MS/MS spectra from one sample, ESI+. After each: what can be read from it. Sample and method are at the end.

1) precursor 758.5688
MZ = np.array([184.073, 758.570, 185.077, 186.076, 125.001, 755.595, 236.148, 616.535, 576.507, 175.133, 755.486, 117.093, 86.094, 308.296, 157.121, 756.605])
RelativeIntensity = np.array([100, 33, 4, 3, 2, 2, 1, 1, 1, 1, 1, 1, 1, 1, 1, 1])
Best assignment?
phosphatidylcholine; PC 34:2; C42H80NO8P; [M+H]+. Retention 735 s.

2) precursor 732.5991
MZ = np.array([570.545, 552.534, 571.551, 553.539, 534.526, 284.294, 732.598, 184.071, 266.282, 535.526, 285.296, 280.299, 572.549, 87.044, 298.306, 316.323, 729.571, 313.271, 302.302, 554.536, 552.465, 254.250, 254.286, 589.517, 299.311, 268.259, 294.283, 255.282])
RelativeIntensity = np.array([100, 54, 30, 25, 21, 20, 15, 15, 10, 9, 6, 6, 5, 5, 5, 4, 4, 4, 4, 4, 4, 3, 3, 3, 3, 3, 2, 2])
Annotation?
Main product ions: 570.545 C35H72NO4+, 552.534 C35H70NO3+, 284.294 C18H38NO+, 280.299 C19H38N+. Likely formula C41H81NO9 ([M+H]+, ion C41H82NO9+). Likely class: Sphingolipids. Retention 744 s.

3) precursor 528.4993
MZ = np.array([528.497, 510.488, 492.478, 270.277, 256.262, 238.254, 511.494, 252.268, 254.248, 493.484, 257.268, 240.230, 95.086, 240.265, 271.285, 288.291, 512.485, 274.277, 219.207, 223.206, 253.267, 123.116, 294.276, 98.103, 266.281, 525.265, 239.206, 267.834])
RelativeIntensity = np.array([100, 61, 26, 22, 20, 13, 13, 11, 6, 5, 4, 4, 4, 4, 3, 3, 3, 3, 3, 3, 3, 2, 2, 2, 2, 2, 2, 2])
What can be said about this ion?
Assigned ions: 510.488 C32H64NO3+, 492.478 C32H62NO2+, 256.262 C16H34NO+. Likely formula C32H65NO4 ([M+H]+, ion C32H66NO4+). Retention 745 s.

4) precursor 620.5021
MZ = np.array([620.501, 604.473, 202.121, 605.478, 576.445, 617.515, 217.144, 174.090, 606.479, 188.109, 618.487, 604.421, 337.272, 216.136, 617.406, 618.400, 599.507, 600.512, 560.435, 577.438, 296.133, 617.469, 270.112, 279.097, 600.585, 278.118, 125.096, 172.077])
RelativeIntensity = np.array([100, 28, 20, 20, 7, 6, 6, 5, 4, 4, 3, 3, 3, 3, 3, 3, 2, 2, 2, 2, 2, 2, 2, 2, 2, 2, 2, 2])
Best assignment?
No annotation. Retention 745 s.

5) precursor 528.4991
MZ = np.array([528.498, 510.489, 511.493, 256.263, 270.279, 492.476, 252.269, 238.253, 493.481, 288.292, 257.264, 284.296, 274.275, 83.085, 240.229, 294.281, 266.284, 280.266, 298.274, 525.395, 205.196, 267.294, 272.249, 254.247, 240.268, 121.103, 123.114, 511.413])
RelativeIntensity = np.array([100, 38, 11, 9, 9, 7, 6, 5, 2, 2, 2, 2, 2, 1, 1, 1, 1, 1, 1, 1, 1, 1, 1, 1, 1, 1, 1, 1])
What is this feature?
Likely formula C32H65NO4 ([M+H]+, ion C32H66NO4+). Retention 746 s.

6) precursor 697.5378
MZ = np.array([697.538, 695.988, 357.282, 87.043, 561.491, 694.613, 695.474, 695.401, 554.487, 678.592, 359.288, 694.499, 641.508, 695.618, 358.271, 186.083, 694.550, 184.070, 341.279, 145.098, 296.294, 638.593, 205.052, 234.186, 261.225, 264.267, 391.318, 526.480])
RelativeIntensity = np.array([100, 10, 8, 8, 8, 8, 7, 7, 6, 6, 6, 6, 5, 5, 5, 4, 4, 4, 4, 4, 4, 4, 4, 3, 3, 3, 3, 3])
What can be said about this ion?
Unassigned. Retention 753 s.

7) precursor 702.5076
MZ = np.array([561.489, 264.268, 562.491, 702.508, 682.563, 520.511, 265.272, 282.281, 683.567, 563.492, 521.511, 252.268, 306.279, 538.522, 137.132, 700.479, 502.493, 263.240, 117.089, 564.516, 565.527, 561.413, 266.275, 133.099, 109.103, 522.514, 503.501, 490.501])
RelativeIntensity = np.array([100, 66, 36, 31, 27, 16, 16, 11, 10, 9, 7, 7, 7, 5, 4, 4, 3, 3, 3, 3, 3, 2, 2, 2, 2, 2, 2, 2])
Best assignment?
Main product ions: 561.489 C36H65O4+, 264.268 C18H34N+. [M+H]+ of PE 33:2, C38H72NO8P (rule-based lipid annotation). Retention 756 s.

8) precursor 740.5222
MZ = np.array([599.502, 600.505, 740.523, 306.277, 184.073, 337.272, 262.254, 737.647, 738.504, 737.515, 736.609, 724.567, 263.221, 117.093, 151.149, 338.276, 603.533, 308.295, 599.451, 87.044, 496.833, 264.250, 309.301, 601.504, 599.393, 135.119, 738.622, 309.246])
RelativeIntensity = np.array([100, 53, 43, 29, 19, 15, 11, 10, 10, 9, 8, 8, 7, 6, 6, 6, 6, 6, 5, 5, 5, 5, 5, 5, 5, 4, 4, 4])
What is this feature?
Ion formula C41H75NO8P+; adduct and structure open. Likely class: Glycerophospholipids. Retention 758 s.

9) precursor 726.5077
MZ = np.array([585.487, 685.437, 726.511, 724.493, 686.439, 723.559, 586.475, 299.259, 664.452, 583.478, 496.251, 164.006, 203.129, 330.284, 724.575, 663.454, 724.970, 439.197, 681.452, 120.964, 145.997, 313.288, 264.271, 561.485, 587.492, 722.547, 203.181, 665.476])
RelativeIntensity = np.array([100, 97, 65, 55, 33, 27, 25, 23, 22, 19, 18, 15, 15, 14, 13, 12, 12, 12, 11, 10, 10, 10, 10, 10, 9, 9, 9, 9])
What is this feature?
Peaks explained: 585.487 C38H65O4+, 313.288 C23H37+. [M+H]+ of PE 35:4, C40H72NO8P (rule-based lipid annotation). Retention 758 s.

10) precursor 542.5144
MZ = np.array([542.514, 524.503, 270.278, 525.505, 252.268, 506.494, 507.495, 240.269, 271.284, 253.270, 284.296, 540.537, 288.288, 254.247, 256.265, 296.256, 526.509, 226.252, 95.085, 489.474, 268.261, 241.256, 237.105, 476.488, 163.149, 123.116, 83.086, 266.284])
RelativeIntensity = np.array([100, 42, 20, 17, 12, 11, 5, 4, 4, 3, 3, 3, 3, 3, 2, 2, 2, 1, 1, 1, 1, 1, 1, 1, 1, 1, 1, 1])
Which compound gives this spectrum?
Main product ions: 524.503 C33H66NO3+, 270.278 C17H36NO+, 252.268 C17H34N+. Likely formula C33H67NO4 ([M+H]+, ion C33H68NO4+). Retention 763 s.

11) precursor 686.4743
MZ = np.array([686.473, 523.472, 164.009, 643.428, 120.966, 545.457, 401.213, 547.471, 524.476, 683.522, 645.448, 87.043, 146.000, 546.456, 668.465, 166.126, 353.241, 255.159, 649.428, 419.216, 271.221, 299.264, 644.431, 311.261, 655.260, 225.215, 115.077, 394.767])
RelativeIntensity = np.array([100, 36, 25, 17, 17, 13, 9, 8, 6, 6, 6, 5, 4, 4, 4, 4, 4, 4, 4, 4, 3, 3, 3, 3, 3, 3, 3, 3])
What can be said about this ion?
Likely formula C35H70NO8P ([M+Na]+, ion C35H70NNaO8P+). Retention 764 s.

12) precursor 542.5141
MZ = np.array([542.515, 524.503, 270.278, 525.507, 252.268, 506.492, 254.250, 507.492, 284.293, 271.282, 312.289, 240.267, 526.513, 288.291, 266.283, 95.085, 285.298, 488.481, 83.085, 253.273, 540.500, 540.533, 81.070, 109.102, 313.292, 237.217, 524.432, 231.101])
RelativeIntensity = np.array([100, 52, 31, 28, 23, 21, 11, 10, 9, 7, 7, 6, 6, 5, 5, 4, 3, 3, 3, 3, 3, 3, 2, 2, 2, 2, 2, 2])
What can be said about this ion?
Fragment formulas: 524.503 C33H66NO3+, 270.278 C17H36NO+. Likely formula C33H67NO4 ([M+H]+, ion C33H68NO4+). Likely class: Sphingolipids. Retention 769 s.

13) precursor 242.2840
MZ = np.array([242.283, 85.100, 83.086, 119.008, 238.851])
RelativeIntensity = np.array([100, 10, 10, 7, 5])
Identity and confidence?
Assigned ions: 85.100 C6H13+, 83.086 C6H11+. Ion formula C16H36N+; adduct and structure open. Retention 785 s.

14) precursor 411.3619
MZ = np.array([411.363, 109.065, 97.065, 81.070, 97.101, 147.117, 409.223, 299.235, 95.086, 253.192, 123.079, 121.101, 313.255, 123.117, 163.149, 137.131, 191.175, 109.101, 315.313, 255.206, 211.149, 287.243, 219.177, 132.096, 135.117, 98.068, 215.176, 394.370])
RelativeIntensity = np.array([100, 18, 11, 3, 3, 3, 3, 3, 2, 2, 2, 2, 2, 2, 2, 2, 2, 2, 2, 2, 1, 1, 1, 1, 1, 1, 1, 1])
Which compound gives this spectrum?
Likely formula C29H46O ([M+H]+, ion C29H47O+). Retention 786 s.
Structure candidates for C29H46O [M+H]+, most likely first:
Stigmasta-4,22-dien-3-one, CCC(C=CC(C)C1CCC2C3CCC4=CC(=O)CCC4(C)C3CCC12C)C(C)C: 21%
C=C(CCC(C)C1CCC2C3CCC4=CC(=O)CCC4(C)C3CCC12C)C(C)CC: 3%
not listed: 76%

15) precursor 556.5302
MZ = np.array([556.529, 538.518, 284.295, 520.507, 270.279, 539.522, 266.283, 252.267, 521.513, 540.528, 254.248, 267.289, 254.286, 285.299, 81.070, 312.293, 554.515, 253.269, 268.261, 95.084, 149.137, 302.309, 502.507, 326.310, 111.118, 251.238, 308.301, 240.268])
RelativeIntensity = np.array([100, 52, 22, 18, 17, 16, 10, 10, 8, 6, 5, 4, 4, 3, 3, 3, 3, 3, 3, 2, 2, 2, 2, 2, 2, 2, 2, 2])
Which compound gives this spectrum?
Likely formula C34H69NO4 ([M+H]+, ion C34H70NO4+). Retention 787 s.

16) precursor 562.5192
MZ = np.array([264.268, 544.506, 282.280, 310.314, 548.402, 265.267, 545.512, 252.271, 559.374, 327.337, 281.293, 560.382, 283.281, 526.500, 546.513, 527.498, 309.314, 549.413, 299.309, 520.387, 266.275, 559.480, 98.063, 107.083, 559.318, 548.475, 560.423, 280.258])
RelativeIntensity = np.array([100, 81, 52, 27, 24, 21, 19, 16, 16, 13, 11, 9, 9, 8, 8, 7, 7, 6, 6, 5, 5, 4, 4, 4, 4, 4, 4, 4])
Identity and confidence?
Peaks explained: 282.280 C18H36NO+, 264.268 C18H34N+. Level 3: Cer 18:1;O2/18:2 | C36H67NO3 | [M+H]+. Double-bond positions are not determined. Retention 801 s.

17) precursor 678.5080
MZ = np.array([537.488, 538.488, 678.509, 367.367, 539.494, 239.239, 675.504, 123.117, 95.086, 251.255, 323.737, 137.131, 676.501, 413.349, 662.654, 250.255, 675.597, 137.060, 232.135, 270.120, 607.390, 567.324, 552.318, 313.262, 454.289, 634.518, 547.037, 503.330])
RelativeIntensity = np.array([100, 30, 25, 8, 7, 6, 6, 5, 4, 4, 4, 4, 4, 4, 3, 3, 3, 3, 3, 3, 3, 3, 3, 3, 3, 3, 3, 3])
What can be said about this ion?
Main product ions: 537.488 C34H65O4+, 123.117 C9H15+, 95.086 C7H11+. phosphatidylethanolamine; PE 31:0; C36H72NO8P; [M+H]+. Retention 811 s.

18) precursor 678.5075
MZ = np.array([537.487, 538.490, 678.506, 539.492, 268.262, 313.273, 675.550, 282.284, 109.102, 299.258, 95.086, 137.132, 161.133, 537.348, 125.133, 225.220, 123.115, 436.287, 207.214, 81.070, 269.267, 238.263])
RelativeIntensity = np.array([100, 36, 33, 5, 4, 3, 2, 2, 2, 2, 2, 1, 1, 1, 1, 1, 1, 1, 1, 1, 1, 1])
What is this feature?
PE 31:0, C36H72NO8P, [M+H]+; phosphatidylethanolamine by its class-specific fragments. Retention 818 s.

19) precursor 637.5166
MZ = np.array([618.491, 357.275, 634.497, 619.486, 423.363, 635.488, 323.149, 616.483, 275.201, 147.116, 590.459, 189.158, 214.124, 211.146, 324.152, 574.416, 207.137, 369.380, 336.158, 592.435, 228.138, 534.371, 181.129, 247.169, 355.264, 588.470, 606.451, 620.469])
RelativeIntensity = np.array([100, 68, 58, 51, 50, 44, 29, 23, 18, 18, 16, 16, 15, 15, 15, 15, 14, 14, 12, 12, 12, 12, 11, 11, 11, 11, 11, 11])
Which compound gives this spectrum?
No annotation. Retention 819 s.

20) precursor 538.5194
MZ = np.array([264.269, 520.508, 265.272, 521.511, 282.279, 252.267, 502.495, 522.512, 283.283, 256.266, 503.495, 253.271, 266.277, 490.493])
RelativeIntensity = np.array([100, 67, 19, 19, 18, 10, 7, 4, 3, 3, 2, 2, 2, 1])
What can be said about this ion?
[M+H]+ of Cer 18:1;O2/16:0, C34H67NO3 (rule-based lipid annotation). Retention 831 s.

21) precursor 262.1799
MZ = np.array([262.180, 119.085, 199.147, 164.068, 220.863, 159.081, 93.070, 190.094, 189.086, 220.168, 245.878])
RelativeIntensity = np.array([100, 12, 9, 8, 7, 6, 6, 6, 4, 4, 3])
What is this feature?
Main product ions: 199.147 C15H19+, 159.081 C11H11O+, 119.085 C9H11+. Ion formula C16H24NO2+; adduct and structure open. Retention 831 s.

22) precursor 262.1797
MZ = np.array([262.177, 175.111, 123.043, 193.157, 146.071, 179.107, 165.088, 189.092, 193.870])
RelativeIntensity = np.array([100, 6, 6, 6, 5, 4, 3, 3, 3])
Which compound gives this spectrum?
No annotation. Retention 833 s.

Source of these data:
Source: Mus musculus
Acquired on: Bruker impact HD (Q-TOF)
Time: embryonic day 15.5
Study: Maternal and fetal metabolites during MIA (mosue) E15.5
Tags: pregnancy, microbiome, fetomaternal, E15.5
Repository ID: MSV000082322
